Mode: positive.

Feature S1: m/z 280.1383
Very strong (above 60% of base peak): 262.1279 [C11H20NO6+ (loss of H2O)]
Strong (25-60%): 280.1381 [C11H22NO7+ precursor] 216.1213 [C10H18NO4+ (loss of CH2O2 + H2O)]
Medium (5-25%): 263.1292 246.0769 244.1162 [C11H18NO5+ (loss of 2 H2O)] 234.1313 [C10H20NO5+ (loss of CH2O2)] 150.0562 130.0847 [C6H12NO2+] 118.0837
Weak (below 5%): 264.0904 217.1194 198.1114 [C10H16NO3+ (loss of CH6O4)] 196.0963 [C10H14NO3+ (loss of CH8O4)] 133.0317 132.0981 130.0495
Call: C11H22NO7+; most likely C11H21NO7 as [M+H]+. No structure assigned. Likely class: Carboxylic acids and derivatives. RT 22 s.
Candidates for C11H21NO7 [M+H]+, with the chance of each: N-(1-Deoxy-1-fructosyl)valine, CC(C)C(NCC1(O)OC(CO)C(O)C1O)C(=O)O 23%; CC(C)C(NCC(=O)C(O)C(O)C(O)CO)C(=O)O 12%; N-(1-deoxy-fructopyranos-1-yl)-valine betaine, CC(C)C(NCC1(O)OCC(O)C(O)C1O)C(=O)O 9%; CC(C)C(NC(C=O)C(O)C(O)C(O)CO)C(=O)O 7%; none of these 49%

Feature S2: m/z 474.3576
Very strong (above 60% of base peak): 166.0849 [C9H12NO2+]
Strong (25-60%): 120.0793 [C8H10N+]
Medium (5-25%): 167.0870
Weak (below 5%): 149.0595 121.0829
Call: Composition C29H48NO4+; not identified further. Likely class: Carboxylic acids and derivatives. RT 67 s.

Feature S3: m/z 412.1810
Very strong (above 60% of base peak): 250.1286 [C10H20NO6+] 204.0863 [C8H14NO5+]
Strong (25-60%): 186.0750 [C8H12NO4+] 144.0637 [C6H10NO3+] 138.0545 [C7H8NO2+] 126.0542 [C6H8NO2+]
Medium (5-25%): 410.1774 366.1405 323.1826 314.1720 311.1685 [C13H27O8+] 264.0455 262.1245 259.1635 251.1333 251.0608 168.0631 167.0629 140.0719 137.0396 129.0991 114.0529 106.0302 101.0701
Weak (below 5%): 412.1830 393.1949 339.2130 309.1099 290.0594 257.1338 205.0851 [C12H13O3+] 158.0809 [C7H12NO3+] 157.0524 155.0788 150.0885 147.0762
Call: C16H30NO11+; most likely C16H29NO11 as [M+H]+. No structure assigned. Likely class: Organooxygen compounds. RT 94 s.
Candidates for C16H29NO11 [M+H]+, with the chance of each: CCOC1OC(CO)C(O)C(OC2OC(CO)C(O)C(O)C2O)C1NC(C)=O (in silico) 16%; CCOC1OC(CO)C(O)C(OC2OC(CO)C(O)C(O)C2NC(C)=O)C1O 3%; none of these 81%

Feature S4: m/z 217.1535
Very strong (above 60% of base peak): 217.1538 [C10H21N2O3+ precursor] 200.1281 [C10H18NO3+ (loss of NH3)]
Strong (25-60%): 118.0844 [C5H12NO2+ (loss of C5H9NO)]
Medium (5-25%): 202.1347 201.1340 200.0982 154.1196 132.1095 100.0740 [C5H10NO+]
Weak (below 5%): 211.1446 208.0998 201.1617 201.1015 199.1570 198.1375 193.1435 192.9723 191.9910 191.1145 185.1607 185.0616 173.1308 161.0968 155.9747 151.0812 150.9681 150.0233 149.0220 146.0551 143.0555 129.0691 122.0688 112.8712 86.0958 84.0757 77.0361
Call: C10H21N2O3+; most likely C10H20N2O3 as [M+H]+. No structure assigned. RT 100 s.
Candidates for C10H20N2O3 [M+H]+, with the chance of each: 2-(5-aminopentanoylamino)-3-methylbutanoic acid, CC(C)C(NC(=O)CCCCN)C(=O)O 17%; none of these 83%

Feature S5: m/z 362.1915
Very strong (above 60% of base peak): 243.1341 [C11H19N2O4+] 215.1386 [C10H19N2O3+]
Strong (25-60%): 362.1897 [C15H28N3O7+ precursor] 231.0991 [C14H15O3+] 86.0942
Medium (5-25%): 360.2004 346.1956 345.1784 344.1796 [C15H26N3O6+ (loss of H2O)] 343.1864 304.2002 250.1127 249.1015 244.1370 213.1554 213.0906 [C14H13O2+] 175.1151 120.0640 [C4H10NO3+] 102.0533 [C4H8NO2+] 87.0998
Weak (below 5%): 347.1803 343.6689 315.1538 [C14H23N2O6+ (loss of CH5NO)] 297.1594 247.1413 [C14H19N2O2+] 216.1421 213.1237 [C10H17N2O3+] 212.1022 154.0846 [C8H12NO2+] 147.1160 [C11H15+] 132.0994 127.0821 116.0688 [C5H10NO2+] 102.1110 88.0368 84.0802 [C5H10N+]
Call: C15H28N3O7+; most likely C15H27N3O7 as [M+H]+. No structure assigned. RT 108 s.

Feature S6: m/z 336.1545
Very strong (above 60% of base peak): 336.1546 [C16H22N3O5+ precursor] 173.0917 [C7H13N2O3+]
Strong (25-60%): 136.0738 [C8H10NO+]
Medium (5-25%): 334.1719 299.1574 281.1486 [C14H21N2O4+ (loss of C2HNO)] 246.0389 174.0959
Weak (below 5%): 329.1666 321.1501 319.1344 317.1072 316.1033 289.2501 270.1025 266.0812 261.1241 254.1481 253.1590 253.1229 244.1422 [C14H18N3O+ (loss of C2H4O4)] 233.1245 232.1293 218.1457 215.1235 200.1348 155.0822 138.0531 [C7H8NO2+] 127.0831 120.0791 [C8H10N+] 97.8765 84.0768
Call: C16H22N3O5+; most likely C16H21N3O5 as [M+H]+. No structure assigned. Likely class: Carboxylic acids and derivatives. RT 109 s.
Candidates for C16H21N3O5 [M+H]+, with the chance of each: Tyr-Pro-Gly, NC(Cc1ccc(O)cc1)C(=O)N1CCCC1C(=O)NCC(=O)O 48%; none of these 52%

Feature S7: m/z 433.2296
Very strong (above 60% of base peak): 433.2281 [C18H33N4O8+ precursor] 205.1174 [C8H17N2O4+]
Strong (25-60%): 229.1171 [C10H17N2O4+] 201.1237 [C12H15N3+•]
Medium (5-25%): 431.6691 431.2197 431.1732 416.2233 415.2186 [C18H31N4O7+ (loss of H2O)] 414.1954 352.1958 [C15H30NO8+ (loss of C3H3N3)] 334.1609 317.1506 316.1507 298.1425 230.1179 215.1344 203.1043 [C13H15O2+] 201.0907 [C13H13O2+] 189.0866 [C7H13N2O4+] 187.1063 [C8H15N2O3+] 172.0929 159.1093 145.0563 130.0846 [C6H12NO2+] 118.0850 [C5H12NO2+] 110.0675 86.0924
Weak (below 5%): 430.7205 430.2415 314.1704 222.1110 [C12H16NO3+] 217.0782 199.0760 141.0643 [C6H9N2O2+] 116.0700 [C5H10NO2+]
Call: C18H33N4O8+; most likely C18H32N4O8 as [M+H]+. No structure assigned. Likely class: Polypeptides. RT 115 s.
Candidates for C18H32N4O8 [M+H]+, with the chance of each: CC(C)C(N)C(=O)NC(CCC(=O)O)C(=O)NC(CO)C(=O)NC(C(=O)O)C(C)C (in silico) 14%; none of these 86%

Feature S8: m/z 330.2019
Very strong (above 60% of base peak): 330.2013 [C15H28N3O5+ precursor] 217.1181 [C9H17N2O4+]
Strong (25-60%): 201.0867 [C8H13N2O4+] 86.0929
Medium (5-25%): 328.1805 319.6844 315.1777 314.1664 312.1919 [C15H26N3O4+ (loss of H2O)] 312.1619 311.2951 243.1320 [C11H19N2O4+ (loss of C4H9NO)] 232.1280 [C9H18N3O4+ (loss of C6H10O)] 221.0871 218.1207 215.1307 214.1177 [C9H16N3O3+] 211.1453 199.1069 [C9H15N2O3+] 189.1178 186.1214 [C8H16N3O2+] 185.1613 183.1452 175.1166 173.0903 [C7H13N2O3+] 157.1308 157.0707 155.0809 [C7H11N2O2+] 147.1114 [C6H15N2O2+] 143.1173 [C7H15N2O+] 132.1029 130.0603 [C4H8N3O2+] 129.1001 116.0690 [C5H10NO2+]
Weak (below 5%): 268.1531 [C14H22NO4+ (loss of CH6N2O)] 156.0728
Call: C15H28N3O5+; most likely C15H27N3O5 as [M+H]+. No structure assigned. RT 120 s.
Candidates for C15H27N3O5 [M+H]+, with the chance of each: Ile-Pro-Thr, CCC(C)C(N)C(=O)N1CCCC1C(=O)NC(C(=O)O)C(C)O 19%; Leu-Pro-Thr, CC(C)CC(N)C(=O)N1CCCC1C(=O)NC(C(=O)O)C(C)O 6%; Ile-Thr-Pro, CCC(C)C(N)C(=O)NC(C(=O)N1CCCC1C(=O)O)C(C)O 3%; none of these 72%

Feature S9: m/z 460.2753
Very strong (above 60% of base peak): 460.2750 [C20H38N5O7+ precursor]
Strong (25-60%): 246.1450 147.0744
Medium (5-25%): 458.2625 443.2606 347.1922 296.1951 [C15H26N3O3+] 288.1230 247.1474 242.1494 [C11H20N3O3+] 231.1692 [C11H23N2O3+] 230.1091 229.1573 [C16H21O+] 228.1370 [C15H18NO+] 217.1156 216.1003 [C13H14NO2+] 215.1389 [C10H19N2O3+] 197.1279 [C10H17N2O2+] 187.1478 [C14H19+] 173.1254 130.0488 [C5H8NO3+] 86.0960 [C5H12N+]
Weak (below 5%): 458.2111 385.2208 314.2070 296.0849 286.1816 261.1494 245.1314 231.1125 [C13H15N2O2+] 201.1255 [C14H17O+] 201.0815 197.0916 [C9H13N2O3+] 183.1127 [C9H15N2O2+] 148.0780 116.0691 [C5H10NO2+]
Call: C20H38N5O7+; most likely C20H37N5O7 as [M+H]+. No structure assigned. RT 124 s.

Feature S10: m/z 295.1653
Very strong (above 60% of base peak): 136.0738 [C8H10NO+]
Strong (25-60%): 295.1666 [C15H23N2O4+ precursor]
Medium (5-25%): 249.1588 [C14H21N2O2+ (loss of CH2O2)] 208.0592 166.0844 [C9H12NO2+] 137.0776 120.0794 [C8H10N+] 119.0472 [C8H7O+] 91.0517 86.0927
Weak (below 5%): 278.1359 [C15H20NO4+ (loss of NH3)] 130.0510 129.1024 [C6H13N2O+] 121.0649 [C8H9O+]
Call: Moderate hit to H-Tyr-Leu-OH, c1(O)ccc(CC(N)C(=O)NC(CC(C)C)C(=O)O)cc1; C15H22N2O4 as [M+H]+. The formula is firmer than the structure. (Organic acids and derivatives / Carboxylic acids and derivatives). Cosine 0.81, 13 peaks. RT 125 s.

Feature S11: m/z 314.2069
Very strong (above 60% of base peak): 314.2065 [C15H28N3O4+ precursor] 199.1426 [C10H19N2O2+]
Strong (25-60%): 116.0682
Medium (5-25%): 312.1864 216.1225 [C10H18NO4+ (loss of C5H10N2)] 215.1375 [C10H19N2O3+ (loss of C5H9NO)] 201.1246 200.1441 182.1158 [C10H16NO2+] 173.1261 [C8H17N2O2+] 154.1218 [C9H16NO+] 153.1373 [C9H17N2+] 134.0945 [C9H12N+] 120.0800 [C8H10N+] 100.0711 86.0930
Weak (below 5%): 312.2956 312.1535 298.1871 297.1788 [C15H25N2O4+ (loss of NH3)] 285.2756 217.1281 198.1145 197.1309 176.0951 159.0649 [C7H11O4+] 147.1149 136.0730 123.1108 110.0690 84.0785
Call: C15H28N3O4+; most likely C15H27N3O4 as [M+H]+. No structure assigned. RT 127 s.

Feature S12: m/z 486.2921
Very strong (above 60% of base peak): 486.2925 [C22H40N5O7+ precursor] 215.1385 [C10H19N2O3+]
Strong (25-60%): 302.1701 [C13H24N3O5+]
Medium (5-25%): 468.2798 [C22H38N5O6+ (loss of H2O)] 284.1607 216.1420 185.1271 [C9H17N2O2+] 185.0901 [C8H13N2O3+] 157.0981
Weak (below 5%): 469.2860 303.1747 169.1319 157.1322 86.0931
Call: C22H40N5O7+; most likely C22H39N5O7 as [M+H]+. No structure assigned. Likely class: Polypeptides. RT 145 s.
Candidates for C22H39N5O7 [M+H]+, with the chance of each: CC(C)CC(N)C(=O)NC(C)C(=O)NC(CO)C(=O)N1CCCC1C(=O)NC(C(=O)O)C(C)C (in silico) 9%; CC(C)CC(NC(=O)C(C)N)C(=O)NC(CO)C(=O)N1CCCC1C(=O)NC(C(=O)O)C(C)C (in silico) 3%; none of these 88%

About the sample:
Source: Mus musculus
Mass spectrometer: maXis
Material: feces
Health: NASH, HCC, no IgA
Strain: C57Bl/6
Time: 11 months
Extract: ethanol-water (9:1)
Method: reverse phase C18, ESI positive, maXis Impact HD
Antibiotics: none
Treatment: high-fat diet
Genotype: Iga knockout
Title: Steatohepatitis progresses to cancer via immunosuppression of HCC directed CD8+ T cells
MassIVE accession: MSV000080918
